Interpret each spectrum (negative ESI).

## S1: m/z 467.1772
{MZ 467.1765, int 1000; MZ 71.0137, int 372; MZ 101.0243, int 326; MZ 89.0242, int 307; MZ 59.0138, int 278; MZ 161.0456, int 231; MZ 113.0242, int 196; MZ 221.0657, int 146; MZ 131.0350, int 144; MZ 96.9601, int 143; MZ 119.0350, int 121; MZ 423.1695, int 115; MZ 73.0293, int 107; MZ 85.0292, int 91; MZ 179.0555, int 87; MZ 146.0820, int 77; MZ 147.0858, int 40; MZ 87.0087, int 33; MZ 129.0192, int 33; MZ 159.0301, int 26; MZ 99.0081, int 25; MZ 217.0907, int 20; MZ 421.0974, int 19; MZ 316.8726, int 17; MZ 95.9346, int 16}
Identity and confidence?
Composition C19H31O13-; not identified further. Energy setting: 27.5.
Annotated peaks: 59.0138: C2H3O2-; 71.0137: C3H3O2-; 73.0293: C3H5O2-; 85.0292: C4H5O2-; 87.0087: C3H3O3-; 89.0242: C3H5O3-; 99.0081: C4H3O3-; 101.0243: C4H5O3-; 113.0242: C5H5O3-; 119.0350: C4H7O4-; 129.0192: C5H5O4-; 131.0350: C5H7O4-; 159.0301: C6H7O5-; 161.0456: C6H9O5-; 467.1765: C19H31O13- (precursor)

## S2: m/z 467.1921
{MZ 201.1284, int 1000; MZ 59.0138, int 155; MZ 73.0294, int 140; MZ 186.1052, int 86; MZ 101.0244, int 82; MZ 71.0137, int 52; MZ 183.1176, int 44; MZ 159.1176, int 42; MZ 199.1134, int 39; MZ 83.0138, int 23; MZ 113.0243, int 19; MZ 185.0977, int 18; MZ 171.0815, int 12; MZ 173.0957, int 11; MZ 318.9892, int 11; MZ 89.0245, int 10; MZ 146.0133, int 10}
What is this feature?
Composition C23H31O10-; not identified further. Energy setting: 27.5.
Candidates for C23H32O10 [M-H]-, with the chance of each: Paucin, C=C1C(=O)OC2CC(C)C3C(OC4OC(COC(C)=O)C(O)C(O)C4O)CC(=O)C3(C)CC12 0.20; something else 0.80
Annotated peaks: 59.0138: C2H3O2-; 71.0137: C3H3O2-; 73.0294: C3H5O2-; 101.0244: C4H5O3-; 159.1176: C12H15-; 183.1176: C14H15-; 201.1284: C14H17O-

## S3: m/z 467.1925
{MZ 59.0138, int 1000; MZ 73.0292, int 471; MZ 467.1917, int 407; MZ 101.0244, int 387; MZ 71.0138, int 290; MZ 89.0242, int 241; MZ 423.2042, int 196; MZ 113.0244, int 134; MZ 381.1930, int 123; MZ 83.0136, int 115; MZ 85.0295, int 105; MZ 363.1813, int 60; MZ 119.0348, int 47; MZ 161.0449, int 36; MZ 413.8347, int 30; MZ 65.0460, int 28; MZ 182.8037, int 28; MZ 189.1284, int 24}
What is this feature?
Ion C23H31O10-, likely [M-H]- of C23H32O10; structure open. Energy setting: 27.5.
Annotated peaks: 59.0138: C2H3O2-; 71.0138: C3H3O2-; 73.0292: C3H5O2-; 83.0136: C4H3O2-; 85.0295: C4H5O2-; 89.0242: C3H5O3-; 101.0244: C4H5O3-; 113.0244: C5H5O3-; 119.0348: C4H7O4-; 363.1813: C20H27O6- (loss of C3H4O4); 381.1930: C20H29O7- (loss of C3H2O3); 423.2042: C22H31O8- (loss of CO2); 467.1917: C23H31O10- (precursor)

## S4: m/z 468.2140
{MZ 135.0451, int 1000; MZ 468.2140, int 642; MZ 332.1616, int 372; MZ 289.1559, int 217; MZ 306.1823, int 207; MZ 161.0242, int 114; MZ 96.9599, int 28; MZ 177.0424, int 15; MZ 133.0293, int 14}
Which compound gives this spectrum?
Composition C25H30N3O6-; not identified further. Energy setting: 27.5.
Annotated peaks: 135.0451: C8H7O2-; 161.0242: C9H5O3-; 289.1559: C16H21N2O3- (loss of C9H9NO3); 306.1823: C16H24N3O3- (loss of C9H6O3); 332.1616: C17H22N3O4- (loss of C8H8O2); 468.2140: C25H30N3O6- (precursor)

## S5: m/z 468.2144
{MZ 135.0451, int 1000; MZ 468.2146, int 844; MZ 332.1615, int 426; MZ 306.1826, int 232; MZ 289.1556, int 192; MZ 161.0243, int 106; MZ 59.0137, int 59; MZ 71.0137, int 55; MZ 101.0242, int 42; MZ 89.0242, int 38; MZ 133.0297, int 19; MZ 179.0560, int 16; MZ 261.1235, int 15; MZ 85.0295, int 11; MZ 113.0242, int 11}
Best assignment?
Composition C25H30N3O6-; not identified further. Energy setting: 27.5.
Annotated peaks: 59.0137: C2H3O2-; 71.0137: C3H3O2-; 101.0242: C4H5O3-; 135.0451: C8H7O2-; 161.0243: C9H5O3-; 289.1556: C16H21N2O3- (loss of C9H9NO3); 306.1826: C16H24N3O3- (loss of C9H6O3); 332.1615: C17H22N3O4- (loss of C8H8O2); 468.2146: C25H30N3O6- (precursor)

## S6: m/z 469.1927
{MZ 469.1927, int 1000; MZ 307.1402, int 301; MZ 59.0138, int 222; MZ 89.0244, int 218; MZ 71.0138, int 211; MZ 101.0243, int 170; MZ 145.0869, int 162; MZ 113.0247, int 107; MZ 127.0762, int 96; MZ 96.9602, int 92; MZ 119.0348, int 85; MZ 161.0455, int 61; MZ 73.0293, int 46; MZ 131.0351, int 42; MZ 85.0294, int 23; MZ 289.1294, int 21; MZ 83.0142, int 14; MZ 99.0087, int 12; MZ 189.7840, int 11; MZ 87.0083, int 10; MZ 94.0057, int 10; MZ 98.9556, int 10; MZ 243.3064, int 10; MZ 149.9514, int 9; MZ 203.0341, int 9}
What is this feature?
Formula only (level 4): C18H32O11, [M+HCOO]-. Energy setting: 27.5.
Annotated peaks: 59.0138: C2H3O2-; 71.0138: C3H3O2-; 73.0293: C3H5O2-; 83.0142: C4H3O2-; 85.0294: C4H5O2-; 89.0244: C3H5O3-; 101.0243: C4H5O3-; 113.0247: C5H5O3-; 119.0348: C4H7O4-; 127.0762: C7H11O2-; 131.0351: C5H7O4-; 145.0869: C7H13O3-; 161.0455: C6H9O5-; 289.1294: C13H21O7- (loss of C6H12O6); 307.1402: C13H23O8- (loss of C6H10O5); 469.1927: C19H33O13- (precursor)

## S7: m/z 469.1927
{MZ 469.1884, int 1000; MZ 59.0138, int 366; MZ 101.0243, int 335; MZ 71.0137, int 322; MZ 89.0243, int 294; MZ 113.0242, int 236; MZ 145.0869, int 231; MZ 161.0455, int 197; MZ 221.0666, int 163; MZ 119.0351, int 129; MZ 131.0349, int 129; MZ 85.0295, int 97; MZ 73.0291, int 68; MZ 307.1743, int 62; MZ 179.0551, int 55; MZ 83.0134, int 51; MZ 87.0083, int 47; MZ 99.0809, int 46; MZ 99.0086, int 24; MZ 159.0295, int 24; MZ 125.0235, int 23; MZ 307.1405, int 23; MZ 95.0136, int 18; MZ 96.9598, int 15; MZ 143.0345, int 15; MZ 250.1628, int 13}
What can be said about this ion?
[M+HCOO]- of C18H32O11; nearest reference CC(=CCOC1OC(COC2OCC(O)(CO)C2O)C(O)C(O)C1O)C(C)(C)O, or a close isomer. Belongs to Fatty Acyls. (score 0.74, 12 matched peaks). Energy setting: 27.5.
Annotated peaks: 59.0138: C2H3O2-; 71.0137: C3H3O2-; 73.0291: C3H5O2-; 85.0295: C4H5O2-; 89.0243: C3H5O3-; 95.0136: C5H3O2-; 99.0086: C4H3O3-; 101.0243: C4H5O3-; 113.0242: C5H5O3-; 119.0351: C4H7O4-; 131.0349: C5H7O4-; 469.1884: C19H33O13- (precursor)

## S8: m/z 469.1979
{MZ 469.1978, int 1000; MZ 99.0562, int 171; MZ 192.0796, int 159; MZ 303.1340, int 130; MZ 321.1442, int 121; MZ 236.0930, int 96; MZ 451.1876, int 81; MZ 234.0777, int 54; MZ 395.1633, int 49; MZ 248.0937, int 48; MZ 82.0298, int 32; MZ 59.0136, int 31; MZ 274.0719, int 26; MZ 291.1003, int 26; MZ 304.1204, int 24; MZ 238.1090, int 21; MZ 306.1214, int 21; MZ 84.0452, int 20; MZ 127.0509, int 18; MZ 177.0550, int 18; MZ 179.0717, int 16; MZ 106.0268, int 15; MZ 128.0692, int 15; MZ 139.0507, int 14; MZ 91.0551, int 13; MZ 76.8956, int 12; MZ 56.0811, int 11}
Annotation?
Composition C25H29N2O7-; not identified further. Energy setting: 27.5.
Annotated peaks: 59.0136: C2H3O2-; 82.0298: C4H4NO-; 84.0452: C4H6NO-; 91.0551: C7H7-; 99.0562: C4H7N2O-; 127.0509: C5H7N2O2-; 139.0507: C6H7N2O2-; 179.0717: C10H11O3-; 192.0796: C11H12O3-•; 234.0777: C12H12NO4-; 236.0930: C12H14NO4-; 238.1090: C12H16NO4-; 248.0937: C13H14NO4-; 274.0719: C14H12NO5- (loss of C11H17NO2); 303.1340: C13H21NO7-•; 304.1204: C16H18NO5- (loss of C9H11NO2); 395.1633: C22H23N2O5- (loss of C3H6O2); 451.1876: C25H27N2O6- (loss of H2O); 469.1978: C25H29N2O7- (precursor)

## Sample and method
Species named by the depositors: Selaginella moellendorffii
MS platform: Q Exactive
Study: Reference metabolome of Selaginella moellendorffii, several tissues, redundant spectra removed
